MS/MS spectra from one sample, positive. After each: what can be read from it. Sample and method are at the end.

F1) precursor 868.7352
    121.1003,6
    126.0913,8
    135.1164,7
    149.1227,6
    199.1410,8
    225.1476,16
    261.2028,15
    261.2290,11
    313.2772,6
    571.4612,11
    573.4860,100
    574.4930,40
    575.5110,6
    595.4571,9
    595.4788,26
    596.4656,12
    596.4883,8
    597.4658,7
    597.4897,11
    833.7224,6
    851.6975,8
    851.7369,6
Ion formula C55H98NO6+; adduct and structure open. Likely class: Glycerolipids. Estimated probability 0.98. Retention time: 476 s. Energy setting: 20.
Annotated peaks: 121.1003 C9H13+; 135.1164 C10H15+; 225.1476 C13H21O3+; 571.4612 C36H61NO4+•; 573.4860 C37H65O4+; 574.4930 C37H66O4+•; 595.4788 C35H65NO6+•; 596.4656 C38H62NO4+; 596.4883 C35H66NO6+; 597.4897 C39H65O4+

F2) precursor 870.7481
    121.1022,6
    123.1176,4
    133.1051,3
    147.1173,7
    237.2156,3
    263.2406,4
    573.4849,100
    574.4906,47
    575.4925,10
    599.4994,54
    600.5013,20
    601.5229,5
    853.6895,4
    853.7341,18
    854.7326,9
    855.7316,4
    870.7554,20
Lipid: TG 52:5 (C55H96O6, [M+NH4]+). Retention time: 487 s. Energy setting: 20.
Annotated peaks: 121.1022 C9H13+; 147.1173 C11H15+; 573.4849 C37H65O4+; 599.4994 C39H67O4+; 601.5229 C39H69O4+; 853.7341 C55H97O6+ loss of NH3; 870.7554 precursor

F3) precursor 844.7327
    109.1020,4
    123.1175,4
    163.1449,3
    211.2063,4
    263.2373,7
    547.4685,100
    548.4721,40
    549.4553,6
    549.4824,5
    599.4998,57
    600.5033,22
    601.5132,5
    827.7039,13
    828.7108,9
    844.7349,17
Ion formula C53H98NO6+; adduct and structure open. Likely class: Glycerolipids. Estimated probability 0.99. Retention time: 485 s. Energy setting: 20.
Annotated peaks: 263.2373 C18H31O+; 547.4685 C35H63O4+; 549.4553 C34H61O5+; 599.4998 C39H67O4+; 828.7108 C52H94NO6+ loss of CH4; 844.7349 precursor

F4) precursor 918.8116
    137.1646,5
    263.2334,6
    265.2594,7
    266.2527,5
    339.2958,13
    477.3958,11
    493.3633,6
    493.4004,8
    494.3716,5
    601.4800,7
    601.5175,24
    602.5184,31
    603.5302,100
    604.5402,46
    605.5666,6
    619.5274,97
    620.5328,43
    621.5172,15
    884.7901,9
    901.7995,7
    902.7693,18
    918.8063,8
Ion formula C57H108NO7+; adduct and structure open. Likely class: Glycerolipids. Estimated probability 0.96. Retention time: 479 s. Energy setting: 20.
Annotated peaks: 477.3958 C30H53O4+; 493.4004 C34H53O2+; 601.5175 C39H69O4+; 602.5184 C38H68NO4+; 603.5302 C39H71O4+; 604.5402 C39H72O4+•; 619.5274 C39H71O5+; 918.8063 precursor

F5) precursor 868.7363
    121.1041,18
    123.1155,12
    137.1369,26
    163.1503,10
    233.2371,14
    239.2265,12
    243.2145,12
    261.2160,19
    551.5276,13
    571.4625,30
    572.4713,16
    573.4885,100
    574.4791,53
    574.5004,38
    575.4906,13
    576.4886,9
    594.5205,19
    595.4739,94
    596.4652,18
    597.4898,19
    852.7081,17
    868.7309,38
Ion formula C55H98NO6+; adduct and structure open. Likely class: Glycerolipids. Estimated probability 0.97. Retention time: 474 s. Energy setting: 20.
Annotated peaks: 571.4625 C36H61NO4+•; 572.4713 C36H62NO4+; 573.4885 C37H65O4+; 574.4791 C36H64NO4+; 574.5004 C33H68NO6+; 595.4739 C39H63O4+; 596.4652 C38H62NO4+; 597.4898 C39H65O4+; 852.7081 C54H94NO6+ loss of CH4; 868.7309 precursor

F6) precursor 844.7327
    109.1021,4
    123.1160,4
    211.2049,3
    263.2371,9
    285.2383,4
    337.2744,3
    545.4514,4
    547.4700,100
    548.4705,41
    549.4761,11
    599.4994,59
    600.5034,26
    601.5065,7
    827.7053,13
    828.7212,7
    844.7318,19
Ion formula C53H98NO6+; adduct and structure open. Likely class: Glycerolipids. Estimated probability 0.99. Retention time: 486 s. Energy setting: 20.
Annotated peaks: 263.2371 C18H31O+; 547.4700 C35H63O4+; 599.4994 C39H67O4+; 844.7318 precursor

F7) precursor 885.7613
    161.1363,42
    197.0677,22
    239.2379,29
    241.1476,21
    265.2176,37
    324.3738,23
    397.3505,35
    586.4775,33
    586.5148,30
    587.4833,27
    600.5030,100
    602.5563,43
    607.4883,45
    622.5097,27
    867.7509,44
Ion formula C55H101N2O6+; adduct and structure open. This ion alone may not settle the call. Estimated probability 0.94. Retention time: 484 s. Energy setting: 20.
Annotated peaks: 197.0677 C9H11NO4+•; 239.2379 C16H31O+; 241.1476 C16H19NO+•; 265.2176 C17H29O2+; 600.5030 C38H66NO4+; 867.7509 C55H99N2O5+ loss of H2O

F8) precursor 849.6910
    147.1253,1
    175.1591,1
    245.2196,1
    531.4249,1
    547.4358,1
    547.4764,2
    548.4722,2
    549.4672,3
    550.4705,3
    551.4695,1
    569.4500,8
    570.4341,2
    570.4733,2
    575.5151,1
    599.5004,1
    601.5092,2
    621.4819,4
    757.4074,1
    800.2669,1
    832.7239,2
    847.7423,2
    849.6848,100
Unknown. Retention time: 486 s. Energy setting: 20.

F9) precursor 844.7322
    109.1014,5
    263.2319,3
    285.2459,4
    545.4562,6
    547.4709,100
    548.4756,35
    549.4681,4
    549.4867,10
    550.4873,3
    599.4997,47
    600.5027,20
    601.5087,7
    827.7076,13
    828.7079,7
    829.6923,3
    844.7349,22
Ion formula C53H98NO6+; adduct and structure open. Likely class: Glycerolipids. Estimated probability 0.99. Retention time: 487 s. Energy setting: 20.
Annotated peaks: 109.1014 C8H13+; 545.4562 C35H61O4+; 547.4709 C35H63O4+; 549.4867 C35H65O4+; 599.4997 C39H67O4+; 827.7076 C53H95O6+ loss of NH3; 828.7079 C52H94NO6+ loss of CH4; 844.7349 precursor

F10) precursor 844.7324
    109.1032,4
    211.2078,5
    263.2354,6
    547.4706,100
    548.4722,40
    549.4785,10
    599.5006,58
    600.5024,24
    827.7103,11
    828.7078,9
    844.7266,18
Ion formula C53H98NO6+; adduct and structure open. Likely class: Glycerolipids. Estimated probability 0.99. Retention time: 484 s. Energy setting: 20.
Annotated peaks: 263.2354 C18H31O+; 547.4706 C35H63O4+; 599.5006 C39H67O4+; 827.7103 C53H95O6+ loss of NH3; 828.7078 C52H94NO6+ loss of CH4

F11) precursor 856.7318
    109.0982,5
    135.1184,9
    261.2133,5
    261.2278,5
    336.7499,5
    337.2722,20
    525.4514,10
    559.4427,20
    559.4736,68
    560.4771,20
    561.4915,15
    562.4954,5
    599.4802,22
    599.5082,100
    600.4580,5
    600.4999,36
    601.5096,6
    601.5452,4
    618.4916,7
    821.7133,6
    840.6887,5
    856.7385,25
Ion formula C54H98NO6+; adduct and structure open. Likely class: Glycerolipids. Estimated probability 0.98. Retention time: 482 s. Energy setting: 20.
Annotated peaks: 337.2722 C21H37O3+; 525.4514 C32H61O5+; 559.4736 C36H63O4+; 561.4915 C36H65O4+; 600.4580 C37H62NO5+; 600.4999 C38H66NO4+; 856.7385 precursor

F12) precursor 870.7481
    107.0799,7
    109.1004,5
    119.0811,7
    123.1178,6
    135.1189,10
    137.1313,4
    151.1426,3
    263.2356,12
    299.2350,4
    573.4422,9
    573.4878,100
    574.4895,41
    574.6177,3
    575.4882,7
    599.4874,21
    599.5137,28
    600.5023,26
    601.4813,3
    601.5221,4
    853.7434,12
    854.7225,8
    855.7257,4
Ion formula C55H100NO6+; adduct and structure open. Likely class: Glycerolipids. Estimated probability 0.94. Retention time: 486 s. Energy setting: 20.
Annotated peaks: 109.1004 C8H13+; 123.1178 C9H15+; 263.2356 C18H31O+; 573.4878 C37H65O4+; 599.4874 C38H65NO4+•; 600.5023 C38H66NO4+; 601.5221 C39H69O4+; 854.7225 C54H96NO6+ loss of CH4

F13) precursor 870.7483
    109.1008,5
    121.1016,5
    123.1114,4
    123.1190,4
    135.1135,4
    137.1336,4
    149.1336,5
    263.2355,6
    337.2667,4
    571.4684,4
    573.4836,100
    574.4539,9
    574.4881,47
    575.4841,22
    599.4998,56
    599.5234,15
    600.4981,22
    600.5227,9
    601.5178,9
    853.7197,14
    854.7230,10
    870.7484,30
Ion formula C55H100NO6+; adduct and structure open. Likely class: Glycerolipids. Estimated probability 1.00. Retention time: 488 s. Energy setting: 20.
Annotated peaks: 109.1008 C8H13+; 121.1016 C9H13+; 149.1336 C11H17+; 263.2355 C18H31O+; 571.4684 C37H63O4+; 573.4836 C37H65O4+; 599.4998 C39H67O4+; 599.5234 C36H71O6+; 600.4981 C38H66NO4+; 600.5227 C35H70NO6+; 601.5178 C39H69O4+; 854.7230 C54H96NO6+ loss of CH4; 870.7484 precursor

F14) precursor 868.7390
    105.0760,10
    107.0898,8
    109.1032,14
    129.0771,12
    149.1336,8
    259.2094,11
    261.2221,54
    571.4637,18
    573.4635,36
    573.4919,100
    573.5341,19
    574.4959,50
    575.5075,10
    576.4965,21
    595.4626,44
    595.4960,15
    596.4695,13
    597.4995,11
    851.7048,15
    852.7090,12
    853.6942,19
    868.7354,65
Ion formula C55H98NO6+; adduct and structure open. Estimated probability 0.95. Retention time: 478 s. Energy setting: 20.
Annotated peaks: 149.1336 C11H17+; 261.2221 C18H29O+; 571.4637 C36H61NO4+•; 573.4919 C37H65O4+; 576.4965 C36H66NO4+; 595.4626 C38H61NO4+•; 596.4695 C38H62NO4+; 852.7090 C54H94NO6+ loss of CH4; 868.7354 precursor

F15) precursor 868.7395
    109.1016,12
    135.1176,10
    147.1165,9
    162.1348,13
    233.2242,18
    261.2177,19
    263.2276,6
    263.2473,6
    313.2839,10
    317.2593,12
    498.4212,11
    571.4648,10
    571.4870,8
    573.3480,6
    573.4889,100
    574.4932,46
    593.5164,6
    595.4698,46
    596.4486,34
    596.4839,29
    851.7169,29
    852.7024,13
Lipid: TG 52:6 (C55H94O6, [M+NH4]+). Retention time: 476 s. Energy setting: 20.
Annotated peaks: 109.1016 C8H13+; 135.1176 C10H15+; 147.1165 C11H15+; 573.4889 C37H65O4+; 593.5164 C37H69O5+; 595.4698 C39H63O4+; 596.4839 C39H64O4+•; 851.7169 C55H95O6+ loss of NH3; 852.7024 C54H94NO6+ loss of CH4

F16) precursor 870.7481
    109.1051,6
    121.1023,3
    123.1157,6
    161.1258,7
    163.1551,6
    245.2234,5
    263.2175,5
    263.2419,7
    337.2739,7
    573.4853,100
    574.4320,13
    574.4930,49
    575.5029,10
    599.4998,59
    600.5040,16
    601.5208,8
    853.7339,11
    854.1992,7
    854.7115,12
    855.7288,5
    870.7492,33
Lipid: TG 52:5 (C55H96O6, [M+NH4]+). Only the total of carbons and double bonds is known. Retention time: 486 s. Energy setting: 20.
Annotated peaks: 123.1157 C9H15+; 337.2739 C21H37O3+; 573.4853 C37H65O4+; 574.4930 C37H66O4+•; 575.5029 C37H67O4+; 599.4998 C39H67O4+; 601.5208 C39H69O4+; 853.7339 C55H97O6+ loss of NH3; 870.7492 precursor

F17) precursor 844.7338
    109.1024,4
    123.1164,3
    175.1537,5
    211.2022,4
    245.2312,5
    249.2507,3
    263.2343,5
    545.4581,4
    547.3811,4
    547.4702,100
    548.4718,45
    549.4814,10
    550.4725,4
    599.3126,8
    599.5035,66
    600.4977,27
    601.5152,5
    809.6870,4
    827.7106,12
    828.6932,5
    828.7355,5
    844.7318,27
Ion formula C53H98NO6+; adduct and structure open. Estimated probability 0.99. Retention time: 481 s. Energy setting: 20.
Annotated peaks: 547.4702 C35H63O4+; 599.5035 C39H67O4+; 600.4977 C38H66NO4+; 601.5152 C39H69O4+; 827.7106 C53H95O6+ loss of NH3; 844.7318 precursor

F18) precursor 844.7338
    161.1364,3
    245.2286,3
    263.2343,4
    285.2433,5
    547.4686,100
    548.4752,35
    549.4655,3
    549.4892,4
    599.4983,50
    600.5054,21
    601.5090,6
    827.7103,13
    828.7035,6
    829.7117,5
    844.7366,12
Level 3: TG 50:4 | C53H94O6 | [M+NH4]+. Retention time: 482 s. Energy setting: 20.
Annotated peaks: 285.2433 C17H33O3+; 547.4686 C35H63O4+; 827.7103 C53H95O6+ loss of NH3; 828.7035 C52H94NO6+ loss of CH4; 844.7366 precursor

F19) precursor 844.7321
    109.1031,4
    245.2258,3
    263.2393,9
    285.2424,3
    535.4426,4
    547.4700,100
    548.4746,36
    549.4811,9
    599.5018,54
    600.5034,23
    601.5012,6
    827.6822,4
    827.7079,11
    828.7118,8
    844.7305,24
Lipid: TG 50:4 (C53H94O6, [M+NH4]+). Retention time: 482 s. Energy setting: 20.
Annotated peaks: 547.4700 C35H63O4+; 599.5018 C39H67O4+; 827.7079 C53H95O6+ loss of NH3; 828.7118 C52H94NO6+ loss of CH4; 844.7305 precursor

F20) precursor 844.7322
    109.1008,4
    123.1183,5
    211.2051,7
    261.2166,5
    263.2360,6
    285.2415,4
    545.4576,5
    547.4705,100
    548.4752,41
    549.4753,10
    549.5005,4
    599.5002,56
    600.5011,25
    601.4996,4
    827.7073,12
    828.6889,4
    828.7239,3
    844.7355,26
Ion formula C53H98NO6+; adduct and structure open. Estimated probability 0.99. Retention time: 487 s. Energy setting: 20.
Annotated peaks: 109.1008 C8H13+; 211.2051 C14H27O+; 263.2360 C18H31O+; 285.2415 C17H33O3+; 545.4576 C35H61O4+; 547.4705 C35H63O4+; 599.5002 C39H67O4+; 827.7073 C53H95O6+ loss of NH3; 844.7355 precursor

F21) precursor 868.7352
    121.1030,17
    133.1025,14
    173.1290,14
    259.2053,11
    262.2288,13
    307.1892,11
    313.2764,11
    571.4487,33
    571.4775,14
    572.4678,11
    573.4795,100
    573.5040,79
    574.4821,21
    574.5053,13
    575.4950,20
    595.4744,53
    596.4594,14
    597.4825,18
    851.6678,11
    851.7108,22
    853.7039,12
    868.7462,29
Ion formula C55H98NO6+; adduct and structure open. Likely class: Glycerolipids. Estimated probability 0.99. Retention time: 477 s. Energy setting: 20.
Annotated peaks: 259.2053 C18H27O+; 262.2288 C18H30O+•; 307.1892 C18H27O4+; 313.2764 C22H35N+•; 572.4678 C36H62NO4+; 573.4795 C36H63NO4+•; 575.4950 C36H65NO4+•; 595.4744 C39H63O4+; 851.7108 C55H95O6+ loss of NH3; 868.7462 precursor

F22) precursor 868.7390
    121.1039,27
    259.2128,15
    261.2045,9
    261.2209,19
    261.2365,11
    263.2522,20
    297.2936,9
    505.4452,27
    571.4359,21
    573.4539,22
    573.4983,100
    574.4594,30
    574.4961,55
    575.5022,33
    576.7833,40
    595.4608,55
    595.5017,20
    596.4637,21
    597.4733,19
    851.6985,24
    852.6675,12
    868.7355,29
Ion formula C55H98NO6+; adduct and structure open. Estimated probability 0.94. Retention time: 479 s. Energy setting: 20.
Annotated peaks: 261.2045 C14H29O4+; 261.2209 C18H29O+; 505.4452 C29H61O6+; 571.4359 C36H59O5+; 573.4539 C36H61O5+; 574.4594 C36H62O5+•; 574.4961 C37H66O4+•; 575.5022 C37H67O4+; 595.4608 C38H61NO4+•; 597.4733 C38H63NO4+•; 868.7355 precursor

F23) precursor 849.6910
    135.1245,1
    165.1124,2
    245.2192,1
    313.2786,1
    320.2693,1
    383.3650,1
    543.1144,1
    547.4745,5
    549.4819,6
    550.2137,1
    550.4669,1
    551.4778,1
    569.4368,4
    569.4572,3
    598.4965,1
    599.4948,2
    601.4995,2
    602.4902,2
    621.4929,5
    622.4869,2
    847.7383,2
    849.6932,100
Tentative composition C53H94NaO6+. Retention time: 486 s. Energy setting: 20.
Annotated peaks: 165.1124 C7H17O4+; 547.4745 C35H63O4+; 549.4819 C33H66NaO4+; 551.4778 C36H64NaO2+; 601.4995 C40H66NaO2+; 849.6932 precursor

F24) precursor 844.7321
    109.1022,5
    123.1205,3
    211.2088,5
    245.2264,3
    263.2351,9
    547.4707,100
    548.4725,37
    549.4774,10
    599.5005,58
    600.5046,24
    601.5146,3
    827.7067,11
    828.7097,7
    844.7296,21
triacylglycerol; TG 50:4; C53H94O6; [M+NH4]+. Retention time: 483 s. Energy setting: 20.
Annotated peaks: 109.1022 C8H13+; 263.2351 C18H31O+; 547.4707 C35H63O4+; 599.5005 C39H67O4+; 827.7067 C53H95O6+ loss of NH3; 828.7097 C52H94NO6+ loss of CH4; 844.7296 precursor

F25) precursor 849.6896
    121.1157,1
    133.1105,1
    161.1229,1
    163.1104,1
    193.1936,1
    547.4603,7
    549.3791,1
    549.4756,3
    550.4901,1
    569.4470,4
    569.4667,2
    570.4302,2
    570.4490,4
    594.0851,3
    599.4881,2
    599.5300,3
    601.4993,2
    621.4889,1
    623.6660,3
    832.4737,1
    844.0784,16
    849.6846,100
Unknown. Retention time: 487 s. Energy setting: 20.

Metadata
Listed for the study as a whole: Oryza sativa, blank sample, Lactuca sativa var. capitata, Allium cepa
Mass spectrometer: Waters Xevo G2 Q-Tof
This injection: bio material: MAFF:JP205306; tissue: caryopsis; cultivar: Kasalath; organism: Oryza sativa; biomaterial provider: NARO Genebank
Study: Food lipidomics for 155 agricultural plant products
